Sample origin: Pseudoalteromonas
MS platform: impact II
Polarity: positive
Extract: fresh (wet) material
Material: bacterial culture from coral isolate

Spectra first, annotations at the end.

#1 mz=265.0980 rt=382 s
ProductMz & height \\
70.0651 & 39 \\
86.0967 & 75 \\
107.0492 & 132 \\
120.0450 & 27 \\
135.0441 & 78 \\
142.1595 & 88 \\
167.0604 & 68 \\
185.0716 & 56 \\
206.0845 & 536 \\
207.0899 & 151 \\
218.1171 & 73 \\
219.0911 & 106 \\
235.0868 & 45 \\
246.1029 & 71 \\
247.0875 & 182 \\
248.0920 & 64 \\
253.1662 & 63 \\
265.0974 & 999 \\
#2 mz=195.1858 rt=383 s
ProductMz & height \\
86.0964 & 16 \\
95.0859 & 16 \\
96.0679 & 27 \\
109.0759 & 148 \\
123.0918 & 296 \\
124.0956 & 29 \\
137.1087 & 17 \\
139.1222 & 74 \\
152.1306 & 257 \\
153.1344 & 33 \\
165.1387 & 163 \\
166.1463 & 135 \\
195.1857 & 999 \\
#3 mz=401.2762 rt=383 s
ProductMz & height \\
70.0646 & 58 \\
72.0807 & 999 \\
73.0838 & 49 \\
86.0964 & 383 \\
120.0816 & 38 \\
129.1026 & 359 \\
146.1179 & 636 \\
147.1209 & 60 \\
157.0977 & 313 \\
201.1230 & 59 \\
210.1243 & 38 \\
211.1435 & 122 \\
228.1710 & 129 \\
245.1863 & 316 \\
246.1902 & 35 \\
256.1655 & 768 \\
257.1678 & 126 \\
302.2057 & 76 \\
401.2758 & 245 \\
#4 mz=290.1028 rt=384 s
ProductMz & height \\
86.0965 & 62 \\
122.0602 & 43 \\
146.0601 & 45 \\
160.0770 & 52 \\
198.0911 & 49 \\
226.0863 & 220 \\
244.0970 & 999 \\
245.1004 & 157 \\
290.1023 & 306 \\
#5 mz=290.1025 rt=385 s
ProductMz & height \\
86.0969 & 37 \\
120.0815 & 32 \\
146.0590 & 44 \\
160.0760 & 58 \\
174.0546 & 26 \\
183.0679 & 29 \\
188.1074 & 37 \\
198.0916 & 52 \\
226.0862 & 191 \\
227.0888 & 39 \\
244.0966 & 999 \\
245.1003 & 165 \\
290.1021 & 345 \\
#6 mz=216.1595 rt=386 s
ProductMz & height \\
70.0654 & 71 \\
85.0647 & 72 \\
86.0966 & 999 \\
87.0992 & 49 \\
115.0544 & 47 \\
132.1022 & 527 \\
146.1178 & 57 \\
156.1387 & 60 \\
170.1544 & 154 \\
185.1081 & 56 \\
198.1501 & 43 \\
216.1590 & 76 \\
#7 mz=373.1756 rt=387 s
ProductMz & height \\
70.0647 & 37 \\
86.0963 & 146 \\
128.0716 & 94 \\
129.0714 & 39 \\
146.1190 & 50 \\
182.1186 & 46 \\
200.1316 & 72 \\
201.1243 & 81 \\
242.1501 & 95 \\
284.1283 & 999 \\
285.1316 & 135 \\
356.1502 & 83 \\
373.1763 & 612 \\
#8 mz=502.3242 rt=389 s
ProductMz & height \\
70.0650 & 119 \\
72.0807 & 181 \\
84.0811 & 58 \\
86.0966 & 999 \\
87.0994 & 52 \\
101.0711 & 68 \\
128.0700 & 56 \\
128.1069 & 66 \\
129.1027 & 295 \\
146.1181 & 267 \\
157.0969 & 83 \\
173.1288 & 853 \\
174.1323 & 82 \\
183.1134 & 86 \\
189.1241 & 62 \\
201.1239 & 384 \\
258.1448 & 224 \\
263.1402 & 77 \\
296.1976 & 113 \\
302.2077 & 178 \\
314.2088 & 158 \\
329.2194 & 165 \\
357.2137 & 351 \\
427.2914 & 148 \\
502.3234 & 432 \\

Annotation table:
1 (265.0980): Likely formula C16H12N2O2 ([M+H]+, ion C16H13N2O2+).
Fragment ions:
  265.0974 = precursor
  247.0875 = C16H11N2O+ (H2O lost)
  235.0868 = C15H11N2O+ (CH2O lost)
  219.0911 = C15H11N2+ (CH2O2 lost)
  206.0845 = C14H10N2+•
  185.0716 = C11H9N2O+ (C5H4O lost)
  167.0604 = C11H7N2+ (C5H6O2 lost)
  135.0441 = C8H7O2+
  120.0450 = C7H6NO+
  107.0492 = C7H7O+
Possible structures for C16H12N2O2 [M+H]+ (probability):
  Perlolyrine, OCc1ccc(-c2nccc3c2[nH]c2ccccc23)o1 (39%)
  [2-(9H-pyrido[3,4-b]indol-1-yl)furan-3-yl]methanol, OCc1ccoc1-c1nccc2c1[nH]c1ccccc12 (20%)
  OCc1ccc(-c2nccc3[nH]c4ccccc4c23)o1 (11%)
  [1-(furan-3-yl)-9H-pyrido[3,4-b]indol-6-yl]methanol, OCc1ccc2[nH]c3c(-c4ccoc4)nccc3c2c1 (5%)
  none of these (25%)
2 (195.1858): Ion formula C12H23N2+; adduct and structure open. Likely class: Azoles.
Fragment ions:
  195.1857 = precursor
  165.1387 = C10H17N2+ (C2H6 lost)
  139.1222 = C8H15N2+ (C4H8 lost)
  123.0918 = C7H11N2+ (C5H12 lost)
  109.0759 = C6H9N2+ (C6H14 lost)
  95.0859 = C7H11+
  86.0964 = C5H12N+
3 (401.2762): Likely formula C19H36N4O5 ([M+H]+, ion C19H37N4O5+).
Fragment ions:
  401.2758 = precursor
  256.1655 = C12H22N3O3+
  245.1863 = C12H25N2O3+
  228.1710 = C11H22N3O2+
  211.1435 = C11H19N2O2+
  201.1230 = C9H17N2O3+
  157.0977 = C7H13N2O2+
  146.1179 = C7H16NO2+
  129.1026 = C6H13N2O+
  86.0964 = C5H12N+
  72.0807 = C4H10N+
  70.0646 = C4H8N+
4 (290.1028): Likely formula C15H15NO5 ([M+H]+, ion C15H16NO5+).
Fragment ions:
  290.1023 = precursor
  244.0970 = C14H14NO3+ (CH2O2 lost)
  226.0863 = C14H12NO2+ (CH2O2 + H2O lost)
  198.0911 = C13H12NO+ (C2H4O4 lost)
  146.0601 = C9H8NO+
  122.0602 = C7H8NO+
5 (290.1025): Likely formula C15H15NO5 ([M+H]+, ion C15H16NO5+).
Fragment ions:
  290.1021 = precursor
  244.0966 = C14H14NO3+ (CH2O2 lost)
  226.0862 = C14H12NO2+ (CH2O2 + H2O lost)
  198.0916 = C13H12NO+ (C2H4O4 lost)
  160.0760 = C10H10NO+
  146.0590 = C9H8NO+
6 (216.1595): Likely formula C11H21NO3 ([M+H]+, ion C11H22NO3+). Likely class: Carboxylic acids and derivatives.
Fragment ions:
  216.1590 = precursor
  170.1544 = C10H20NO+ (CH2O2 lost)
  156.1387 = C9H18NO+ (C2H4O2 lost)
  146.1178 = C7H16NO2+ (C4H6O lost)
  132.1022 = C6H14NO2+ (C5H8O lost)
  115.0544 = C9H7+
  86.0966 = C5H12N+
  85.0647 = C5H9O+
  70.0654 = C4H8N+
Possible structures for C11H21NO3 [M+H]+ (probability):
  4-methyl-2-(3-methylbutanoylamino)pentanoic acid, CC(C)CC(=O)NC(CC(C)C)C(=O)O (in silico) (5%)
  4-methyl-2-(2-methylbutanoylamino)pentanoic acid, CCC(C)C(=O)NC(CC(C)C)C(=O)O (5%)
  none of these (90%)
7 (373.1756): Unassigned.
8 (502.3242): Likely formula C23H43N5O7 ([M+H]+, ion C23H44N5O7+).
Fragment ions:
  502.3234 = precursor
  427.2914 = C21H39N4O5+ (C2H5NO2 lost)
  357.2137 = C16H29N4O5+
  302.2077 = C14H28N3O4+
  296.1976 = C15H26N3O3+
  263.1402 = C14H19N2O3+
  258.1448 = C11H20N3O4+
  201.1239 = C9H17N2O3+
  189.1241 = C8H17N2O3+
  183.1134 = C9H15N2O2+
  173.1288 = C8H17N2O2+
  157.0969 = C7H13N2O2+
  146.1181 = C7H16NO2+
  129.1027 = C6H13N2O+
  128.1069 = C7H14NO+
  128.0700 = C6H10NO2+
  101.0711 = C4H9N2O+
  86.0966 = C5H12N+
  84.0811 = C5H10N+
  72.0807 = C4H10N+
  70.0650 = C4H8N+
